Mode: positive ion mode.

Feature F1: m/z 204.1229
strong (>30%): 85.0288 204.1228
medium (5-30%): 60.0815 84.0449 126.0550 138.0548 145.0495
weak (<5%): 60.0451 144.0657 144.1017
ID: Composition C9H18NO4+; not identified further. Confidence 1.00. Eluted at 1.8 min.
Peak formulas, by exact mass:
- 60.0815 C3H10N+
- 84.0449 C4H6NO+
- 85.0288 C4H5O2+
- 126.0550 C6H8NO2+ (C3H10O2 lost)
- 138.0548 C7H8NO2+ (C2H10O2 lost)
- 145.0495 C6H9O4+ (C3H9N lost)
- 204.1228 C9H18NO4+ precursor

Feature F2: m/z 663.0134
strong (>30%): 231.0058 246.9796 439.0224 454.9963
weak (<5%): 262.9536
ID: Unassigned. Eluted at 1.6 min.

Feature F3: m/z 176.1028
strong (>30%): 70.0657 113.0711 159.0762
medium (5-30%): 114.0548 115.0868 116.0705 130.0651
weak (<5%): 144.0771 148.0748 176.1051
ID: C6H13N3O3, seen as [M+H]+. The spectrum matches Citrulline, NC(=O)NCCCC(N)C(=O)O (MSI level 2). No standard was run, so an isomer is possible. Eluted at 1.2 min.
Peak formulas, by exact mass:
- 70.0657 C4H8N+
- 113.0711 C5H9N2O+ (CH5NO2 lost)
- 114.0548 C5H8NO2+ (CH6N2O lost)
- 115.0868 C5H11N2O+ (CH3NO2 lost)
- 116.0705 C5H10NO2+ (CH4N2O lost)
- 159.0762 C6H11N2O3+ (NH3 lost)
- 176.1051 C6H14N3O3+ precursor

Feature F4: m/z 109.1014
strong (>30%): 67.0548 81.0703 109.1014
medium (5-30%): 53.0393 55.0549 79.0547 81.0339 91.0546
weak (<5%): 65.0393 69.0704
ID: Composition C8H13+; not identified further. Confidence 1.00. Eluted at 1.0 min.
Peak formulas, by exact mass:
- 53.0393 C4H5+ (C4H8 lost)
- 55.0549 C4H7+ (C4H6 lost)
- 67.0548 C5H7+ (C3H6 lost)
- 79.0547 C6H7+ (C2H6 lost)
- 81.0703 C6H9+ (C2H4 lost)
- 109.1014 C8H13+ precursor

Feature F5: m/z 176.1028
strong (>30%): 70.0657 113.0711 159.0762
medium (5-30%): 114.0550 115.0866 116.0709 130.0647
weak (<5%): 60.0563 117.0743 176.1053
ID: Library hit: Citrulline; C6H13N3O3; [M+H]+; NC(=O)NCCCC(N)C(=O)O. Eluted at 1.7 min.
Peak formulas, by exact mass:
- 70.0657 C4H8N+
- 113.0711 C5H9N2O+ (CH5NO2 lost)
- 114.0550 C5H8NO2+ (CH6N2O lost)
- 115.0866 C5H11N2O+ (CH3NO2 lost)
- 116.0709 C5H10NO2+ (CH4N2O lost)
- 159.0762 C6H11N2O3+ (NH3 lost)
- 176.1053 C6H14N3O3+ precursor

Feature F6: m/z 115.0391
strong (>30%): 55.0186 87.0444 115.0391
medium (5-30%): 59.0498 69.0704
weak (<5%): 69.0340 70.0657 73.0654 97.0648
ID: Composition C5H7O3+; not identified further. Confidence 1.00. Eluted at 1.9 min.
Peak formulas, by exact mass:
- 55.0186 C3H3O+ (C2H4O2 lost)
- 59.0498 C3H7O+ (C2O2 lost)
- 87.0444 C4H7O2+ (CO lost)
- 115.0391 C5H7O3+ precursor

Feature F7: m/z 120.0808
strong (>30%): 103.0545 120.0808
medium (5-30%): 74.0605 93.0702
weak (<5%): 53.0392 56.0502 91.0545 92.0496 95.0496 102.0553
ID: Putatively Phenylethanolamine (C8H11NO, [M+H-H2O]+): C(N)C(O)c1ccccc1. Eluted at 0.8 min.
Peak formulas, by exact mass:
- 53.0392 C4H5+ (C4H5N lost)
- 91.0545 C7H7+ benzyl/tropylium
- 93.0702 C7H9+ (HCN lost)
- 103.0545 C8H7+ (NH3 lost)
- 120.0808 C8H10N+ precursor

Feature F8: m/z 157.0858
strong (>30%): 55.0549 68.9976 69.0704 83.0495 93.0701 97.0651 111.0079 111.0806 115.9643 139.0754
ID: Level 4: C8H13O3+. Eluted at 1.4 min.
Peak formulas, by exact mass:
- 55.0549 C4H7+
- 68.9976 C3HO2+ (C5H12O lost)
- 69.0704 C5H9+ (C3H4O3 lost)
- 83.0495 C5H7O+ (C3H6O2 lost)
- 93.0701 C7H9+ (CH2O2 + H2O lost)
- 97.0651 C6H9O+ (C2H4O2 lost)
- 111.0806 C7H11O+ (CH2O2 lost)
- 139.0754 C8H11O2+ (H2O lost)

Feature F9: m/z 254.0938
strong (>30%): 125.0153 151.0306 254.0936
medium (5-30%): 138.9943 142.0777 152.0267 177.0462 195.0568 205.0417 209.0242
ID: C13H17ClNO2+; most likely C13H16ClNO2 as [M+H]+. No structure assigned. Confidence 0.97. Eluted at 1.6 min.
Chance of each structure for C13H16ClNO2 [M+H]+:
- Cyclohexanone, 2-(2-chlorophenyl)-6-hydroxy-2-(methylamino), CNC1(c2ccccc2Cl)CCCC(O)C1=O: 26%
- 4-Hydroxyketamine, CNC1(c2ccccc2Cl)CC(O)CCC1=O: 12%
- CNC1(c2ccccc2Cl)CCC(O)CC1=O: 11%
- something else: 51%
Peak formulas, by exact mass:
- 125.0153 C7H6Cl+
- 138.9943 C7H4ClO+
- 142.0777 C11H10+•
- 151.0306 C9H8Cl+
- 152.0267 C8H7ClN+
- 177.0462 C11H10Cl+ (C2H7NO2 lost)
- 195.0568 C11H12ClO+ (C2H5NO lost)
- 205.0417 C12H10ClO+ (CH7NO lost)
- 254.0936 C13H17ClNO2+ precursor

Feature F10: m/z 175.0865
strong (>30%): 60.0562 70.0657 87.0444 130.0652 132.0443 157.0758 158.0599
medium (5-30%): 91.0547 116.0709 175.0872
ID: Composition C10H11N2O+; not identified further. May be an in-source fragment. Confidence 0.99. Eluted at 0.8 min.
Peak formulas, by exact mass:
- 70.0657 C4H8N+
- 91.0547 C7H7+ (C3H4N2O lost)
- 130.0652 C9H8N+ (CH3NO lost)
- 132.0443 C8H6NO+ (C2H5N lost)
- 157.0758 C10H9N2+ (H2O lost)
- 158.0599 C10H8NO+ (NH3 lost)
- 175.0872 C10H11N2O+ precursor

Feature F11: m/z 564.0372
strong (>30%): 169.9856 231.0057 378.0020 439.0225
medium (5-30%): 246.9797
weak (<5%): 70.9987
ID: Unknown. Eluted at 1.1 min.

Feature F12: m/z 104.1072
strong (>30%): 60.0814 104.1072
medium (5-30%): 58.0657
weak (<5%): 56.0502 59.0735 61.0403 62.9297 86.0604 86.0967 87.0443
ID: [M]+ of C5H14NO: Choline, C[N+](C)(C)CCO. Confidence 0.92. Eluted at 1.3 min.
Chance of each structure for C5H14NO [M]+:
- Choline, C[N+](C)(C)CCO: 92%
- something else: 8%
Peak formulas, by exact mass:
- 58.0657 C3H8N+ dimethyliminium
- 60.0814 C3H10N+ protonated trimethylamine
- 104.1072 C5H14NO+ precursor

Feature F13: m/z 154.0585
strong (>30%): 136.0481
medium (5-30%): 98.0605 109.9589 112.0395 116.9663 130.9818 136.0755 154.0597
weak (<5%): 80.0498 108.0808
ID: Composition C4H9N3NaO2+; not identified further. Class: Carboxylic acids and derivatives. Confidence 0.94. Eluted at 1.8 min.
Chance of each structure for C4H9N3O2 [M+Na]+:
- Creatine, CN(CC(=O)O)C(=N)N: 28%
- 2-carbamimidamidopropanoic acid, CC(NC(=N)N)C(=O)O: 7%
- something else: 65%
Peak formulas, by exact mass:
- 136.0481 C4H7N3NaO+ (H2O lost)
- 154.0597 C4H9N3NaO2+ precursor

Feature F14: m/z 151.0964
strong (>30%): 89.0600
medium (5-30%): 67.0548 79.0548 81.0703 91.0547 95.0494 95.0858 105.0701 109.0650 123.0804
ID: C6H15O4+; most likely C6H14O4 as [M+H]+. No structure assigned. Confidence 1.00. Eluted at 1.0 min.
Chance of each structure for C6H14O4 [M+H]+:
- Triethylene glycol, OCCOCCOCCO: 62%
- something else: 38%
Peak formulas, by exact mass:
- 67.0548 C5H7+ (CH8O4 lost)
- 79.0548 C6H7+ (H8O4 lost)
- 89.0600 C4H9O2+ (C2H6O2 lost)

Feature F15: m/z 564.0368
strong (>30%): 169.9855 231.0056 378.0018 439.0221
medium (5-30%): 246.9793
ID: Unassigned. Eluted at 1.3 min.

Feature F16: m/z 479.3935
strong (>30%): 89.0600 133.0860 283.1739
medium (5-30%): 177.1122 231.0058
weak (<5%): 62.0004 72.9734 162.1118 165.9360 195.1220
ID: C26H55O7+; most likely C26H54O7 as [M+H]+. No structure assigned. Class: Organooxygen compounds. Confidence 0.97. Eluted at 1.0 min.
Chance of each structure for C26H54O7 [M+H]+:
- 3,6,9,12,15,18-Hexaoxadotriacontan-1-ol, CCCCCCCCCCCCCCOCCOCCOCCOCCOCCOCCO: 29%
- CCCCCCCCCCCCC(C)OCCOCCOCCOCCOCCOCCO (in silico): 5%
- something else: 66%

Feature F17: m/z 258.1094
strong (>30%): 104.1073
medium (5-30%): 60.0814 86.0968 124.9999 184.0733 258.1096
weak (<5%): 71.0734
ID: No annotation. Eluted at 1.7 min.

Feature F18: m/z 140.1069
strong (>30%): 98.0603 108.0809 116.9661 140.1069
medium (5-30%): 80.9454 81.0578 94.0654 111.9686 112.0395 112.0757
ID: C8H14NO+; most likely C8H13NO as [M+H]+. No structure assigned. Confidence 0.92. Eluted at 1.4 min.
Chance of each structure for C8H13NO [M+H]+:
- (NE)-N-[(2E,4E)-octa-2,4-dienylidene]hydroxylamine, CCCC=CC=CC=NO: 9%
- CC1=CC(=NO)C(C)CC1 (in silico): 7%
- CC1(C=NO)CC=CCC1: 5%
- something else: 79%
Peak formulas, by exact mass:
- 94.0654 C6H8N+ (C2H6O lost)
- 98.0603 C5H8NO+ (C3H6 lost)
- 108.0809 C7H10N+ (CH4O lost)
- 112.0757 C6H10NO+ (C2H4 lost)
- 140.1069 C8H14NO+ precursor

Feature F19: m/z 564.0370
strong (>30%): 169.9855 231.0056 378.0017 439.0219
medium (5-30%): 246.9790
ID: No annotation. Eluted at 1.0 min.

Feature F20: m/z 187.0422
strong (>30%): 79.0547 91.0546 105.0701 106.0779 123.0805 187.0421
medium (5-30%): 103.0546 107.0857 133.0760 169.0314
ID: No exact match. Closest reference: p-Toluenesulfonic acid, Cc1ccc(S(=O)(=O)O)cc1 ([M+H]+ 173.0267), shifted by +14.0157 (+CH2). Ion C8H11O3S+, neutral C8H10O3S. The formula is firmer than the structure. Eluted at 0.8 min.
Peak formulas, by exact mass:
- 79.0547 C6H7+
- 91.0546 C7H7+ (CH4O3S lost)
- 105.0701 C8H9+ (H2O3S lost)
- 106.0779 C8H10+•
- 107.0857 C8H11+ (SO3 lost)
- 123.0805 C8H11O+ (O2S lost)
- 169.0314 C8H9O2S+ (H2O lost)
- 187.0421 C8H11O3S+ precursor

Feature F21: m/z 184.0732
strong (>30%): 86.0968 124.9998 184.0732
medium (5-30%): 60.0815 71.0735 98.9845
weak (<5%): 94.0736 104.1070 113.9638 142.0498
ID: [M]+ of Phosphocholine (C5H15NO4P); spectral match. C[N+](C)(C)CCOP(=O)(O)O. Eluted at 1.5 min.
Peak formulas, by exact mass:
- 60.0815 C3H10N+ protonated trimethylamine
- 86.0968 C5H12N+ (H3PO4 lost)
- 98.9845 H4O4P+ (C5H11N lost)
- 104.1070 C5H14NO+ choline
- 124.9998 C2H6O4P+ (C3H9N lost)
- 184.0732 C5H15NO4P+ precursor

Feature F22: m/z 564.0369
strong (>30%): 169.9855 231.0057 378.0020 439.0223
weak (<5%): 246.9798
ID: No annotation. Eluted at 1.5 min.

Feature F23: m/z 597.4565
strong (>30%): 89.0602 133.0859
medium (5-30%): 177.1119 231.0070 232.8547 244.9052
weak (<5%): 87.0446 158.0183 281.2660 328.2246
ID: C31H65O10+; most likely C31H64O10 as [M+H]+. No structure assigned. Confidence 0.91. Eluted at 1.0 min.
Chance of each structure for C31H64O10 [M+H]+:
- CCCCCCCCCCCCCOCCOCCOCCOCCOCCOCCOCCOCCOCCO: 15%
- something else: 85%
Peak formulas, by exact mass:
- 87.0446 C4H7O2+
- 89.0602 C4H9O2+

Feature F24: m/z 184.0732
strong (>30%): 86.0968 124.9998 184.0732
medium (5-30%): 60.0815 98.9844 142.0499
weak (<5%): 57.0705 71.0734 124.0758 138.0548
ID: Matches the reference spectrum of Phosphocholine. Formula C5H14NO4P, ion [M+H]+, structure C[N+](C)(C)CCOP(=O)([O-])O. Eluted at 1.1 min.
Peak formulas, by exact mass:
- 60.0815 C3H10N+ protonated trimethylamine
- 86.0968 C5H12N+ (H3PO4 lost)
- 98.9844 H4O4P+ (C5H11N lost)
- 124.9998 C2H6O4P+ (C3H9N lost)
- 184.0732 C5H15NO4P+ precursor

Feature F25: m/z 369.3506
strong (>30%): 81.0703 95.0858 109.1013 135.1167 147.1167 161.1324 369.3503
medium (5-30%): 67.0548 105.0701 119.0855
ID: Composition C27H45+; not identified further. Class: Steroids and steroid derivatives. Confidence 1.00. Eluted at 1.0 min.
Peak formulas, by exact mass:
- 67.0548 C5H7+
- 81.0703 C6H9+
- 95.0858 C7H11+
- 105.0701 C8H9+
- 109.1013 C8H13+
- 119.0855 C9H11+
- 135.1167 C10H15+
- 147.1167 C11H15+
- 161.1324 C12H17+
- 369.3503 C27H45+ precursor

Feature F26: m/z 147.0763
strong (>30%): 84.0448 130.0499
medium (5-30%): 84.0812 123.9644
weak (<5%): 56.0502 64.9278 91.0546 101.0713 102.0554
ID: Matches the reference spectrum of Glutamine. Formula C5H10N2O3, ion [M+H]+, structure N=C(O)CCC(N)C(=O)O. A positional isomer or stereoisomer could give the same spectrum. Eluted at 1.4 min.
Peak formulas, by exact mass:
- 56.0502 C3H6N+ (C2H5NO3 lost)
- 84.0448 C4H6NO+ (CH5NO2 lost)
- 101.0713 C4H9N2O+ (CH2O2 lost)
- 102.0554 C4H8NO2+ (CH3NO lost)
- 130.0499 C5H8NO3+ (NH3 lost)

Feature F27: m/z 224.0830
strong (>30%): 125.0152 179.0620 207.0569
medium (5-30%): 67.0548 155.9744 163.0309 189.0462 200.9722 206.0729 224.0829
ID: Composition C12H15ClNO+; not identified further. Confidence 1.00. Eluted at 1.7 min.
Peak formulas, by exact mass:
- 67.0548 C5H7+
- 125.0152 C7H6Cl+ (C5H9NO lost)
- 163.0309 C10H8Cl+ (C2H7NO lost)
- 179.0620 C11H12Cl+ (CH3NO lost)
- 189.0462 C12H10Cl+ (H2O + NH3 lost)
- 206.0729 C12H13ClN+ (H2O lost)
- 207.0569 C12H12ClO+ (NH3 lost)
- 224.0829 C12H15ClNO+ precursor

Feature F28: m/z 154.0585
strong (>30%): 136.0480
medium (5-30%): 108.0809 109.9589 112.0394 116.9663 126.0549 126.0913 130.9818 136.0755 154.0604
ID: Composition C4H9N3NaO2+; not identified further. Class: Carboxylic acids and derivatives. Confidence 0.94. Eluted at 1.5 min.
Chance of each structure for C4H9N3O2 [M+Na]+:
- Creatine, CN(CC(=O)O)C(=N)N: 28%
- 2-carbamimidamidopropanoic acid, CC(NC(=N)N)C(=O)O: 7%
- something else: 65%
Peak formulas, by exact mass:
- 136.0480 C4H7N3NaO+ (H2O lost)
- 154.0604 C4H9N3NaO2+ precursor

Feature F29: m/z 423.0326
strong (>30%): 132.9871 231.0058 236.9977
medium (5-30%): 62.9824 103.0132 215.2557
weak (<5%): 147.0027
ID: No confident match or formula. Eluted at 1.1 min.

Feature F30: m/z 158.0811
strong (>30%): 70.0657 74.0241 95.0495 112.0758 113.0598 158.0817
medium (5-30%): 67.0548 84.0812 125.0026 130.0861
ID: Composition C7H12NO3+; not identified further. Confidence 0.98. Eluted at 1.3 min.
Peak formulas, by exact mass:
- 67.0548 C5H7+ (C2H5NO3 lost)
- 70.0657 C4H8N+ (C3H4O3 lost)
- 74.0241 C2H4NO2+ (C5H8O lost)
- 84.0812 C5H10N+ (C2H2O3 lost)
- 95.0495 C6H7O+ (CH5NO2 lost)
- 112.0758 C6H10NO+ (CH2O2 lost)
- 113.0598 C6H9O2+ (CH3NO lost)
- 130.0861 C6H12NO2+ (CO lost)
- 158.0817 C7H12NO3+ precursor

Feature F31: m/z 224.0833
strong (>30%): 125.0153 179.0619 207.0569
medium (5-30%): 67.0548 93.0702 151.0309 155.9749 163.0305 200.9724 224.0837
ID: Level 3: C12H14ClNO | [M+H]+ | Norketamine or isomer | NC1(c2ccccc2Cl)CCCCC1=O. Eluted at 1.2 min.
Peak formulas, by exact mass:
- 67.0548 C5H7+
- 125.0153 C7H6Cl+ (C5H9NO lost)
- 151.0309 C9H8Cl+ (C3H7NO lost)
- 163.0305 C10H8Cl+ (C2H7NO lost)
- 179.0619 C11H12Cl+ (CH3NO lost)
- 207.0569 C12H12ClO+ (NH3 lost)
- 224.0837 C12H15ClNO+ precursor

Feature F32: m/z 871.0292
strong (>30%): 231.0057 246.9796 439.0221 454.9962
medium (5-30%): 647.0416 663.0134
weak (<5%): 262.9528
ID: Unassigned. Eluted at 1.4 min.

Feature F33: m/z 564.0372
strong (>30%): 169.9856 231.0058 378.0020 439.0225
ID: Unassigned. Eluted at 1.7 min.

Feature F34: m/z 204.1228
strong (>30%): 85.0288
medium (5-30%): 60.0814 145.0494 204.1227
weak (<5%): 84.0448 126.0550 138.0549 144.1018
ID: Composition C9H18NO4+; not identified further. Confidence 1.00. Eluted at 0.8 min.
Peak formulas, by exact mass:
- 60.0814 C3H10N+
- 85.0288 C4H5O2+
- 126.0550 C6H8NO2+ (C3H10O2 lost)
- 145.0494 C6H9O4+ (C3H9N lost)
- 204.1227 C9H18NO4+ precursor

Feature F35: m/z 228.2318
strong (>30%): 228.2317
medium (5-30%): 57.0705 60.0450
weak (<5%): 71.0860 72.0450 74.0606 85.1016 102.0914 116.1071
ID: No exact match. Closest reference: 1-Dodecyl-2-pyrrolidinone, CCCCCCCCCCCCN1CCCC1=O ([M+H]+ 254.2478), shifted by -26.0157 (-C2H2). That gives C14H29NO ([M+H]+). Likely change: C2H2 fewer. Eluted at 1.0 min.
Peak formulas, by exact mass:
- 57.0705 C4H9+
- 60.0450 C2H6NO+
- 71.0860 C5H11+
- 72.0450 C3H6NO+
- 85.1016 C6H13+
- 102.0914 C5H12NO+
- 116.1071 C6H14NO+
- 228.2317 C14H30NO+ precursor

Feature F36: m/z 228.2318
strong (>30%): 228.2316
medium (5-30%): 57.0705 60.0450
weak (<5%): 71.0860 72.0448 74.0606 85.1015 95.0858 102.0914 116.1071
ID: Level 3: related to the [M+H]+ ion of 1-Dodecyl-2-pyrrolidinone, CCCCCCCCCCCCN1CCCC1=O, with -C2H2 (-26.0157 Da). So [M+H]+ of C14H29NO. Suggests C2H2 fewer. The link is tentative. Eluted at 1.5 min.
Peak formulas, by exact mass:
- 57.0705 C4H9+
- 60.0450 C2H6NO+
- 71.0860 C5H11+
- 72.0448 C3H6NO+
- 85.1015 C6H13+
- 102.0914 C5H12NO+
- 116.1071 C6H14NO+
- 228.2316 C14H30NO+ precursor

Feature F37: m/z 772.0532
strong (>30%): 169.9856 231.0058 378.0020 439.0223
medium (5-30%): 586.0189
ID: Unknown. Eluted at 1.5 min.

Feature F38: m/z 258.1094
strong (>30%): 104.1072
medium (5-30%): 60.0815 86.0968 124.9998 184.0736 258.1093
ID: Glycero-3-phosphocholine, C8H21NO6P, [M]+, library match (level 2). SMILES C[N+](C)(C)CCOP(=O)(O)OCC(O)CO. Eluted at 1.1 min.
Peak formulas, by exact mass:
- 60.0815 C3H10N+
- 86.0968 C5H12N+
- 104.1072 C5H14NO+
- 124.9998 C2H6O4P+
- 184.0736 C5H15NO4P+ (C3H6O2 lost)
- 258.1093 C8H21NO6P+ precursor

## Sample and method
Acquired on: q-exactive plus
Study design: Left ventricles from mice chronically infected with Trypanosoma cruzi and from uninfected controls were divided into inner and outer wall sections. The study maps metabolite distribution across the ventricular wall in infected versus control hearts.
Run type: pooled QC
Study: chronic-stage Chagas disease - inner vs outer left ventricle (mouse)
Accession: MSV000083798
